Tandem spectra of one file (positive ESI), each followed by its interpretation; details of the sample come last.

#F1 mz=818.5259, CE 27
+++ (> 40 %): 184.0720 [C5H15NO4P+]
++ (10–40 %): 635.4602
+ (≤ 10 %): 759.4522 [C43H68O9P+ (C3H9N lost)], 86.0960 [C5H12N+], 750.5049
Call: Lipid PC 38:8;O (C46H76NO9P, [M+H]+); chains and positions are not fixed. Confidence 0.91. Eluted at 8.1 min.

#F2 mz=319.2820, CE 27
+++ (> 40 %): 103.0747 [C5H11O2+], 85.1007 [C6H13+]
++ (10–40 %): 83.0849 [C6H11+], 97.1007 [C7H13+]
+ (≤ 10 %): 260.2872, 315.1806, 89.0591, 87.0797 [C5H11O+], 92.9991, 81.9190, 124.0871
Call: C18H39O4+; most likely C18H38O4 as [M+H]+. No structure assigned. Likely class: Organooxygen compounds. Confidence 0.94. Eluted at 8.1 min.
Ranked candidates for C18H38O4 [M+H]+: 1-[2-[2-(2-methoxyethoxy)ethoxy]ethoxy]undecane, CCCCCCCCCCCOCCOCCOCCOC, p=0.11; none of these, p=0.89

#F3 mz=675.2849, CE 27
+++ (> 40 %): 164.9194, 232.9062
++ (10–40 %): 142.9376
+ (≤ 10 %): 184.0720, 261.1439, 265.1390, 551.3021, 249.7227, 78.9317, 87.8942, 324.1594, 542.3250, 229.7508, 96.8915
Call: Not annotated. Eluted at 8.1 min.

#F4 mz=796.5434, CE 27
+++ (> 40 %): 184.0720 [C5H15NO4P+]
+ (≤ 10 %): 796.5434 [C44H79NO9P+ (precursor)], 86.0960
Call: C44H79NO9P+; most likely C44H78NO9P as [M+H]+. No structure assigned. Likely class: Glycerophospholipids. Confidence 0.96. Eluted at 8.1 min.

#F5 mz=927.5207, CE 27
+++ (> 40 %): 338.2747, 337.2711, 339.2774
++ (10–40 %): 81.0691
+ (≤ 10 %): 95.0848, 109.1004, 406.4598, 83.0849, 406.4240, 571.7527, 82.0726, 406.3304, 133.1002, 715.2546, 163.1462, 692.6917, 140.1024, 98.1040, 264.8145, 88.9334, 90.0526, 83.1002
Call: Unassigned. Eluted at 8.1 min.

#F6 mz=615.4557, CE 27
+++ (> 40 %): 615.4553 [C36H64NaO6+ (precursor)], 335.2167
++ (10–40 %): 235.1287 [C12H20NaO3+]
+ (≤ 10 %): 133.0850, 89.0592, 337.2328, 303.2283, 317.2070, 177.1106, 319.2221, 333.2000, 461.3711, 337.2552, 207.9844, 597.7940, 328.9955, 405.8943, 178.9554
Call: C36H64NaO6+; most likely C36H64O6 as [M+Na]+. No structure assigned. Likely class: Fatty Acyls. Confidence 0.95. Eluted at 8.1 min.

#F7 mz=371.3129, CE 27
+++ (> 40 %): 129.0538 [C6H9O3+], 111.0435 [C6H7O2+], 147.0642 [C6H11O4+], 101.0591 [C5H9O2+]
++ (10–40 %): 354.3428
+ (≤ 10 %): 83.0485 [C5H7O+], 95.0848, 81.0694, 336.3308
Call: Formula C22H42O4, ion [M+H]+. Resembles Di(2-ethylhexyl) adipate (CCCCC(CC)COC(=O)CCCCC(=O)OCC(CC)CCCC) but not peak for peak; possibly an isomer. Compound class: Lipids and lipid-like molecules / Fatty Acyls. Eluted at 8.2 min.

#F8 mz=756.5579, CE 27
+++ (> 40 %): 184.0720 [C5H15NO4P+], 597.4836
++ (10–40 %): 277.2137 [C18H29O2+], 615.4867 [C39H68O3P+], 295.2245 [C18H31O3+], 279.2291 [C18H31O2+], 195.1366 [C12H19O2+], 95.0849 [C7H11+]
+ (≤ 10 %): 109.1003 [C8H13+], 161.1314 [C12H17+], 265.2505 [C18H33O+], 151.1103 [C10H15O+], 135.1160 [C10H15+], 81.0693 [C6H9+], 149.1316 [C11H17+], 119.0846 [C9H11+], 121.1002 [C9H13+], 173.1312 [C13H17+], 408.0741, 107.0846 [C8H11+], 317.2452 [C21H33O2+], 147.1157 [C11H15+]
Call: [M+H]+ of PC 34:3, C42H78NO8P (rule-based lipid annotation). Eluted at 8.2 min.

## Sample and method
Sample origin: Helicoverpa armigera
Instrument: Thermo Fusion Tribrid Orbitrap
Run details: treatment: artificial diet with rCanPI-7 protease inhibitor; time: late response (48 h); material: whole larvae; method: positive mode; medium: artificial diet; sample source: Late
Title: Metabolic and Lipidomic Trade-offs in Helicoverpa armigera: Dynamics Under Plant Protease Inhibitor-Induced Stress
